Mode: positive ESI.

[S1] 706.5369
strong (>30%): 184.0733 [C5H15NO4P+]
medium (5-30%): 60.0815 [C3H10N+] 86.0969 [C5H12N+] 124.9999 [C2H6O4P+] 185.0770
weak (<5%): 186.0777
Assignment: Level 3: PC 30:0 | C38H76NO8P | [M+H]+. RT = 222 s

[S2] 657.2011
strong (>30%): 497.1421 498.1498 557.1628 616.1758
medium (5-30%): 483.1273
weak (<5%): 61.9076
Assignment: Unknown. RT = 221 s

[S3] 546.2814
strong (>30%): 91.0547 [C7H7+] 361.2732 [C23H37O3+]
medium (5-30%): 67.0548 [C5H7+] 69.0705 [C5H9+] 79.0548 [C6H7+] 81.0704 [C6H9+] 88.0398 [C3H6NO2+] 93.0703 [C7H9+] 95.0859 [C7H11+] 98.9847 [H4O4P+] 105.0702 [C8H9+] 119.0858 [C9H11+] 133.1013 [C10H13+] 203.1794 [C15H23+]
Assignment: [M+H]+ of LPS 20:4, C26H44NO9P. RT = 220 s

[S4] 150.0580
strong (>30%): 56.0502 [C3H6N+ (loss of C2H6O2S)] 61.0113 [C2H5S+ (loss of C3H7NO2)] 104.0532 [C4H10NS+ (loss of CH2O2)] 133.0318 [C5H9O2S+ (loss of NH3)]
medium (5-30%): 74.0243 [C2H4NO2+ (loss of C3H8S)] 74.0606 [C3H8NO+ (loss of C2H4OS)] 87.0268 [C4H7S+ (loss of CH5NO2)] 102.0553 [C4H8NO2+ (loss of CH4S)] 122.0964 135.1042 150.0568
Assignment: Neutral formula C5H11NO2S ([M+H]+); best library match Methionine, SMILES CSCCC(N)C(=O)O. (Organic acids and derivatives / Carboxylic acids and derivatives). RT = 222 s

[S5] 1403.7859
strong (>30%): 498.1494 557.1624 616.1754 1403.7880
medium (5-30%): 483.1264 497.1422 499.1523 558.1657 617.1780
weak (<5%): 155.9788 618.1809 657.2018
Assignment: Unknown. RT = 220 s

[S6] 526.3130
strong (>30%): 57.0706 [C4H9+] 88.0397 [C3H6NO2+] 98.9845 [H4O4P+] 341.3046 [C21H41O3+] 385.2733 [C18H42O6P+] 421.2701 [C21H42O6P+]
medium (5-30%): 60.0451 [C2H6NO+] 67.0548 [C5H7+] 71.0861 [C5H11+] 85.1015 [C6H13+] 95.0860 [C7H11+] 106.0503 [C3H8NO3+] 155.0104 [C3H8O5P+] 184.0734 [C5H15NO4P+]
Assignment: [M+H]+ of LPS 18:0, C24H48NO9P. RT = 221 s

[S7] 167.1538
strong (>30%): 125.1075 [C7H13N2+ (loss of C3H6)] 167.1543 [C10H19N2+ (precursor)]
medium (5-30%): 70.0657 [C4H8N+ (loss of C6H11N)] 121.0844 122.0966 [C8H12N+ (loss of C2H7N)] 123.0918 124.1123 [C8H14N+ (loss of C2H5N)] 138.1152 139.1230 [C8H15N2+ (loss of C2H4)]
weak (<5%): 96.0812 [C6H10N+ (loss of C4H9N)] 98.0967 [C6H12N+ (loss of C4H7N)] 120.0809 125.0827 126.1278 [C8H16N+ (loss of C2H3N)]
Assignment: Ion formula C10H19N2+; adduct and structure open. RT = 219 s

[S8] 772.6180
strong (>30%): 184.0733 [C5H15NO4P+]
medium (5-30%): 60.0815 [C3H10N+] 86.0969 [C5H12N+] 124.9999 [C2H6O4P+]
weak (<5%): 71.0735
Assignment: Level 3: PC O-36:2 | C44H86NO7P | [M+H]+. RT = 218 s

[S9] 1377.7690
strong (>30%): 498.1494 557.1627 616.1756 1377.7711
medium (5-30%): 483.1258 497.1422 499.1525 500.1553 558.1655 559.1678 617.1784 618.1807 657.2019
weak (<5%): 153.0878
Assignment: Not annotated. RT = 220 s

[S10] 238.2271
strong (>30%): 167.1542 [C10H19N2+ (loss of C4H9N)] 238.2278 [C14H28N3+ (precursor)]
medium (5-30%): 70.0658 [C4H8N+] 72.0814 [C4H10N+] 98.0970 [C6H12N+] 100.1125 [C6H14N+] 110.0969 [C7H12N+] 122.0966 [C8H12N+] 124.1120 [C8H14N+] 125.1072 [C7H13N2+] 139.1231 [C8H15N2+ (loss of C6H13N)] 150.1276 [C10H16N+ (loss of C4H12N2)] 153.1391 [C9H17N2+ (loss of C5H11N)] 193.1706 [C12H21N2+ (loss of C2H7N)]
Assignment: Ion formula C14H28N3+; adduct and structure open. RT = 220 s

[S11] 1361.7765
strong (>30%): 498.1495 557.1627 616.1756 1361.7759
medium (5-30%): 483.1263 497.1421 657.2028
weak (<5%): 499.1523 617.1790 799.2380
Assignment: No confident match or formula. RT = 219 s

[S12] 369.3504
strong (>30%): 81.0704 [C6H9+] 95.0859 [C7H11+] 109.1015 [C8H13+] 147.1168 [C11H15+] 161.1324 [C12H17+] 369.3511 [C27H45+ (precursor)]
medium (5-30%): 67.0549 [C5H7+] 69.0705 [C5H9+] 83.0860 [C6H11+] 93.0703 [C7H9+] 105.0702 [C8H9+] 107.0858 [C8H11+] 119.0857 [C9H11+] 135.1169 [C10H15+]
Assignment: Ion formula C27H45+; adduct and structure open. Likely class: Steroids and steroid derivatives. RT = 222 s

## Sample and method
Organism: Golden Syrian hamster
Mass spectrometer: Q Exactive Plus
This injection: material: spleen; treatment: antibiotics; method: C8 column, positive mode, Q Exactive Plus; health: infected with Leishmania donovani
Title: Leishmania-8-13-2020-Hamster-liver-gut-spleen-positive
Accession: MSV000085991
